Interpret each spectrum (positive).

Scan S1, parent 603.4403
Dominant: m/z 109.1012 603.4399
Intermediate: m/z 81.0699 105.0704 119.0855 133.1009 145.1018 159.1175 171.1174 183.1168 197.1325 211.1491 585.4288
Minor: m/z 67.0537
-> Tentative composition C40H59O4+. Confidence 0.85. Eluted at 1100 s.
Peak formulas, by exact mass: m/z 603.4399 precursor; m/z 585.4288 C40H57O3+; m/z 119.0855 C9H11+; m/z 109.1012 C8H13+; m/z 105.0704 C8H9+; m/z 81.0699 C6H9+; m/z 67.0537 C5H7+

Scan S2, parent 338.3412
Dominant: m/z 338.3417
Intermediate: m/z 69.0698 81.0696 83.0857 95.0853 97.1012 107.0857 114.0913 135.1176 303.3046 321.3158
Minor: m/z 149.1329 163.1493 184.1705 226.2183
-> Tentative: FA 22:1 amide (C22H43NO, [M+H]+). Class: fatty acid amide. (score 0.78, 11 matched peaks). Eluted at 1177 s.
Peak formulas, by exact mass: m/z 338.3417 precursor; m/z 321.3158 C22H41O+; m/z 303.3046 C22H39+; m/z 149.1329 C11H17+; m/z 135.1176 C10H15+; m/z 114.0913 C6H12NO+; m/z 107.0857 C8H11+; m/z 97.1012 C7H13+; m/z 95.0853 C7H11+; m/z 83.0857 C6H11+; m/z 81.0696 C6H9+; m/z 69.0698 C5H9+

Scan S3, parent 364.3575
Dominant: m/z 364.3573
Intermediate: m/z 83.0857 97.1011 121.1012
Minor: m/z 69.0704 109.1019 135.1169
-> Ion formula C24H46NO+; adduct and structure open. Confidence 0.99. Eluted at 1119 s.
Peak formulas, by exact mass: m/z 364.3573 precursor; m/z 135.1169 C10H15+; m/z 109.1019 C8H13+; m/z 97.1011 C7H13+; m/z 83.0857 C6H11+; m/z 69.0704 C5H9+

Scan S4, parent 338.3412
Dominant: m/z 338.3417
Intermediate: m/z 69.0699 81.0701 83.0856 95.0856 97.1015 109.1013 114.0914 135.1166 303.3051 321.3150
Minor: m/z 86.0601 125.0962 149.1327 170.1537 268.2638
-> Tentative: FA 22:1 amide (C22H43NO, [M+H]+). Compound class: fatty acid amide. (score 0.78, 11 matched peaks). Eluted at 1179 s.
Peak formulas, by exact mass: m/z 338.3417 precursor; m/z 321.3150 C22H41O+; m/z 303.3051 C22H39+; m/z 149.1327 C11H17+; m/z 135.1166 C10H15+; m/z 114.0914 C6H12NO+; m/z 109.1013 C8H13+; m/z 97.1015 C7H13+; m/z 95.0856 C7H11+; m/z 83.0856 C6H11+; m/z 81.0701 C6H9+; m/z 69.0699 C5H9+

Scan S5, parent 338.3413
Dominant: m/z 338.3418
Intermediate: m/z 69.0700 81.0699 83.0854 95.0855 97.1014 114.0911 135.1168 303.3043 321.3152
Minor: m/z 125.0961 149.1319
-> C22H43NO, [M+H]+: FA 22:1 amide or an isomer (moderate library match). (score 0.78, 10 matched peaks). Eluted at 1195 s.
Peak formulas, by exact mass: m/z 338.3418 precursor; m/z 321.3152 C22H41O+; m/z 303.3043 C22H39+; m/z 149.1319 C11H17+; m/z 135.1168 C10H15+; m/z 114.0911 C6H12NO+; m/z 97.1014 C7H13+; m/z 95.0855 C7H11+; m/z 83.0854 C6H11+; m/z 81.0699 C6H9+; m/z 69.0700 C5H9+

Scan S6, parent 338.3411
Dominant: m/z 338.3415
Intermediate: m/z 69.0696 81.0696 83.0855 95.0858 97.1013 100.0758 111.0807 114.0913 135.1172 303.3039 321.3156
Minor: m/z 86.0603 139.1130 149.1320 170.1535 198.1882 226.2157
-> Tentative: FA 22:1 amide (C22H43NO, [M+H]+). Class: fatty acid amide. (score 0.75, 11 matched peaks). Eluted at 1178 s.
Peak formulas, by exact mass: m/z 338.3415 precursor; m/z 321.3156 C22H41O+; m/z 303.3039 C22H39+; m/z 149.1320 C11H17+; m/z 135.1172 C10H15+; m/z 114.0913 C6H12NO+; m/z 100.0758 C5H10NO+; m/z 97.1013 C7H13+; m/z 95.0858 C7H11+; m/z 83.0855 C6H11+; m/z 81.0696 C6H9+; m/z 69.0696 C5H9+

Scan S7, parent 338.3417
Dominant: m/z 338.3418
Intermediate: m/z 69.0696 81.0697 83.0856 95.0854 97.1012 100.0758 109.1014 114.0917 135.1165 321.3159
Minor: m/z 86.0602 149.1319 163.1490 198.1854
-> Level 3: C22H43NO | [M+H]+ | FA 22:1 amide or isomer. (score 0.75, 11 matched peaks). Eluted at 1207 s.
Peak formulas, by exact mass: m/z 338.3418 precursor; m/z 321.3159 C22H41O+; m/z 149.1319 C11H17+; m/z 135.1165 C10H15+; m/z 114.0917 C6H12NO+; m/z 109.1014 C8H13+; m/z 100.0758 C5H10NO+; m/z 97.1012 C7H13+; m/z 95.0854 C7H11+; m/z 83.0856 C6H11+; m/z 81.0697 C6H9+; m/z 69.0696 C5H9+

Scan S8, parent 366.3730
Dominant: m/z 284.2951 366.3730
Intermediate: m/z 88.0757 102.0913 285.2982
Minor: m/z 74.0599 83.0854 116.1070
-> Ion formula C24H48NO+; adduct and structure open. Confidence 1.00. Eluted at 1199 s.
Peak formulas, by exact mass: m/z 366.3730 precursor; m/z 284.2951 C18H38NO+; m/z 102.0913 C5H12NO+; m/z 88.0757 C4H10NO+

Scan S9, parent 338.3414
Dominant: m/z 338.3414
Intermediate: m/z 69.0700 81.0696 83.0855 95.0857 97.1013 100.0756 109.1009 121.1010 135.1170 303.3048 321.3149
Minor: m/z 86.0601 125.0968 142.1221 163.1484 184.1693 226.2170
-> C22H43NO, [M+H]+: FA 22:1 amide or an isomer (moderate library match). Compound class: fatty acid amide. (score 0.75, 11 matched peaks). Eluted at 1161 s.
Peak formulas, by exact mass: m/z 338.3414 precursor; m/z 321.3149 C22H41O+; m/z 303.3048 C22H39+; m/z 135.1170 C10H15+; m/z 109.1009 C8H13+; m/z 100.0756 C5H10NO+; m/z 97.1013 C7H13+; m/z 95.0857 C7H11+; m/z 83.0855 C6H11+; m/z 81.0696 C6H9+; m/z 69.0700 C5H9+

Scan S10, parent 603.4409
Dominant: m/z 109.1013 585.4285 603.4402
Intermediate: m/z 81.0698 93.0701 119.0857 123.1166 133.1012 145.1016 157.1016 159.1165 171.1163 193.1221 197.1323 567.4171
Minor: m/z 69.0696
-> Tentative composition C40H59O4+. Confidence 0.85. Eluted at 1098 s.
Peak formulas, by exact mass: m/z 603.4402 precursor; m/z 585.4285 C40H57O3+; m/z 567.4171 C40H55O2+; m/z 193.1221 C12H17O2+; m/z 123.1166 C9H15+; m/z 119.0857 C9H11+; m/z 109.1013 C8H13+; m/z 93.0701 C7H9+; m/z 81.0698 C6H9+; m/z 69.0696 C5H9+

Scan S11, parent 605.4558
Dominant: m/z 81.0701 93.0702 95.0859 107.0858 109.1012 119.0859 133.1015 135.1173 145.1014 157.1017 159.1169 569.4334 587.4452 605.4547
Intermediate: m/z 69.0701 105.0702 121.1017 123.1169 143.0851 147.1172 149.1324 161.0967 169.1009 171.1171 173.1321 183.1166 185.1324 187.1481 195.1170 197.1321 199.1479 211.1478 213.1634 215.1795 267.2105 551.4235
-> Ion formula C40H61O4+; adduct and structure open. Confidence 0.99. Eluted at 1052 s.
Peak formulas, by exact mass: m/z 605.4547 precursor; m/z 587.4452 C40H59O3+; m/z 569.4334 C40H57O2+; m/z 551.4235 C40H55O+; m/z 267.2105 C20H27+; m/z 215.1795 C16H23+; m/z 213.1634 C16H21+; m/z 195.1170 C15H15+; m/z 161.0967 C11H13O+; m/z 149.1324 C11H17+; m/z 135.1173 C10H15+; m/z 123.1169 C9H15+; m/z 119.0859 C9H11+; m/z 109.1012 C8H13+; m/z 107.0858 C8H11+; m/z 105.0702 C8H9+; m/z 95.0859 C7H11+; m/z 93.0702 C7H9+; m/z 81.0701 C6H9+; m/z 69.0701 C5H9+

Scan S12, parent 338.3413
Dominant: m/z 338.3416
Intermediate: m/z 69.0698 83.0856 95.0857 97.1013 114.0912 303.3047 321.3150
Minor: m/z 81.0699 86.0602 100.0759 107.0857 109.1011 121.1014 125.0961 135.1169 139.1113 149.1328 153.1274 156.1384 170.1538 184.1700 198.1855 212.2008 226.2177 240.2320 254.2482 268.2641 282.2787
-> Ion C22H44NO+, likely [M+H]+ of C22H43NO; structure open. Likely class: Fatty Acyls. Confidence 0.96. Eluted at 1149 s.
Peak formulas, by exact mass: m/z 338.3416 precursor; m/z 321.3150 C22H41O+; m/z 303.3047 C22H39+; m/z 282.2787 C18H36NO+; m/z 268.2641 C17H34NO+; m/z 254.2482 C16H32NO+; m/z 240.2320 C15H30NO+; m/z 226.2177 C14H28NO+; m/z 212.2008 C13H26NO+; m/z 198.1855 C12H24NO+; m/z 184.1700 C11H22NO+; m/z 170.1538 C10H20NO+; m/z 156.1384 C9H18NO+; m/z 153.1274 C10H17O+; m/z 149.1328 C11H17+; m/z 139.1113 C9H15O+; m/z 135.1169 C10H15+; m/z 125.0961 C8H13O+; m/z 114.0912 C6H12NO+; m/z 109.1011 C8H13+; m/z 107.0857 C8H11+; m/z 100.0759 C5H10NO+; m/z 97.1013 C7H13+; m/z 95.0857 C7H11+; m/z 86.0602 C4H8NO+; m/z 83.0856 C6H11+; m/z 81.0699 C6H9+; m/z 69.0698 C5H9+

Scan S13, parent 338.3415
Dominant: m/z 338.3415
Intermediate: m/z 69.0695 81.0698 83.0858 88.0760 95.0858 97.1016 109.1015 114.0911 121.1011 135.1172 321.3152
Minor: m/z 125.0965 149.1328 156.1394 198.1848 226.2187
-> Tentative: FA 22:1 amide (C22H43NO, [M+H]+). Belongs to fatty acid amide. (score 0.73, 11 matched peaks). Eluted at 1209 s.
Peak formulas, by exact mass: m/z 338.3415 precursor; m/z 321.3152 C22H41O+; m/z 149.1328 C11H17+; m/z 135.1172 C10H15+; m/z 114.0911 C6H12NO+; m/z 109.1015 C8H13+; m/z 97.1016 C7H13+; m/z 95.0858 C7H11+; m/z 83.0858 C6H11+; m/z 81.0698 C6H9+; m/z 69.0695 C5H9+

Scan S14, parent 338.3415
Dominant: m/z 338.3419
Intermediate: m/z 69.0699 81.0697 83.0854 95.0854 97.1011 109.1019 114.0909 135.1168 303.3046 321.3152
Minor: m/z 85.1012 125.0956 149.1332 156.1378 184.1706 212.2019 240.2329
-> Level 3: C22H43NO | [M+H]+ | FA 22:1 amide or isomer. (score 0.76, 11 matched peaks). Eluted at 1164 s.
Peak formulas, by exact mass: m/z 338.3419 precursor; m/z 321.3152 C22H41O+; m/z 303.3046 C22H39+; m/z 149.1332 C11H17+; m/z 135.1168 C10H15+; m/z 114.0909 C6H12NO+; m/z 109.1019 C8H13+; m/z 97.1011 C7H13+; m/z 95.0854 C7H11+; m/z 83.0854 C6H11+; m/z 81.0697 C6H9+; m/z 69.0699 C5H9+

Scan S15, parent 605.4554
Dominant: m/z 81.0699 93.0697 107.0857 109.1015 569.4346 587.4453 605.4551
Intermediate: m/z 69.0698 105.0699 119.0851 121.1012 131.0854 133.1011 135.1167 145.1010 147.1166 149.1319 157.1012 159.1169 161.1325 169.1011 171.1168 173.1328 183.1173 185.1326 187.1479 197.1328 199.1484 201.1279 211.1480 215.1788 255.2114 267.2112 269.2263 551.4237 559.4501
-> Ion formula C40H61O4+; adduct and structure open. Confidence 0.99. Eluted at 1151 s.
Peak formulas, by exact mass: m/z 605.4551 precursor; m/z 587.4453 C40H59O3+; m/z 569.4346 C40H57O2+; m/z 559.4501 C39H59O2+; m/z 551.4237 C40H55O+; m/z 269.2263 C20H29+; m/z 267.2112 C20H27+; m/z 255.2114 C19H27+; m/z 215.1788 C16H23+; m/z 201.1279 C14H17O+; m/z 161.1325 C12H17+; m/z 149.1319 C11H17+; m/z 135.1167 C10H15+; m/z 119.0851 C9H11+; m/z 109.1015 C8H13+; m/z 107.0857 C8H11+; m/z 105.0699 C8H9+; m/z 93.0697 C7H9+; m/z 81.0699 C6H9+; m/z 69.0698 C5H9+

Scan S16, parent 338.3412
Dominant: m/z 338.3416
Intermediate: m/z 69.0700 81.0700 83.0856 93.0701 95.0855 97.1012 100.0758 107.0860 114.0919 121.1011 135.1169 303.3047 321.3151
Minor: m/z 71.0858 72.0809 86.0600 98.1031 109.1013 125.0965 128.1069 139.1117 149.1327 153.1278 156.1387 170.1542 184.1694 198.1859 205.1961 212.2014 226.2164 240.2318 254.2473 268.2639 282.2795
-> C22H43NO, [M+H]+: FA 22:1 amide or an isomer (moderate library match). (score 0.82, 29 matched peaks). Eluted at 1148 s.
Peak formulas, by exact mass: m/z 338.3416 precursor; m/z 321.3151 C22H41O+; m/z 303.3047 C22H39+; m/z 268.2639 C17H34NO+; m/z 254.2473 C16H32NO+; m/z 240.2318 C15H30NO+; m/z 226.2164 C14H28NO+; m/z 212.2014 C13H26NO+; m/z 198.1859 C12H24NO+; m/z 170.1542 C10H20NO+; m/z 156.1387 C9H18NO+; m/z 149.1327 C11H17+; m/z 139.1117 C9H15O+; m/z 135.1169 C10H15+; m/z 128.1069 C7H14NO+; m/z 125.0965 C8H13O+; m/z 114.0919 C6H12NO+; m/z 109.1013 C8H13+; m/z 107.0860 C8H11+; m/z 100.0758 C5H10NO+; m/z 97.1012 C7H13+; m/z 95.0855 C7H11+; m/z 93.0701 C7H9+; m/z 86.0600 C4H8NO+; m/z 83.0856 C6H11+; m/z 81.0700 C6H9+; m/z 71.0858 C5H11+; m/z 69.0700 C5H9+

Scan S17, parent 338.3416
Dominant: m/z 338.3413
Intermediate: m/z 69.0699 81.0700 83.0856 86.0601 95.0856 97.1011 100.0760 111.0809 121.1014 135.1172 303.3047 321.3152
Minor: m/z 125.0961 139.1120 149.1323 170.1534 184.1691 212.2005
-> [M+H]+ of C22H43NO. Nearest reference: FA 22:1 amide; the fit is partial. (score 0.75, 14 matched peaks). Eluted at 1163 s.
Peak formulas, by exact mass: m/z 338.3413 precursor; m/z 321.3152 C22H41O+; m/z 303.3047 C22H39+; m/z 149.1323 C11H17+; m/z 139.1120 C9H15O+; m/z 135.1172 C10H15+; m/z 125.0961 C8H13O+; m/z 111.0809 C7H11O+; m/z 100.0760 C5H10NO+; m/z 97.1011 C7H13+; m/z 95.0856 C7H11+; m/z 83.0856 C6H11+; m/z 81.0700 C6H9+; m/z 69.0699 C5H9+

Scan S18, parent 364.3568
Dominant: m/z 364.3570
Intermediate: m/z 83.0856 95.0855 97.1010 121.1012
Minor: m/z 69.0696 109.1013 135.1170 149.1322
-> Ion formula C24H46NO+; adduct and structure open. Confidence 0.99. Eluted at 1138 s.
Peak formulas, by exact mass: m/z 364.3570 precursor; m/z 149.1322 C11H17+; m/z 135.1170 C10H15+; m/z 109.1013 C8H13+; m/z 97.1010 C7H13+; m/z 95.0855 C7H11+; m/z 83.0856 C6H11+; m/z 69.0696 C5H9+

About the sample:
Instrument: impact II
Preparation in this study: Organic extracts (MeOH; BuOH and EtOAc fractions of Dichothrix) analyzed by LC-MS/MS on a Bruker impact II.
Run type: standard
Material: dictyol B
Dataset: Sea Urchin Feeding studies
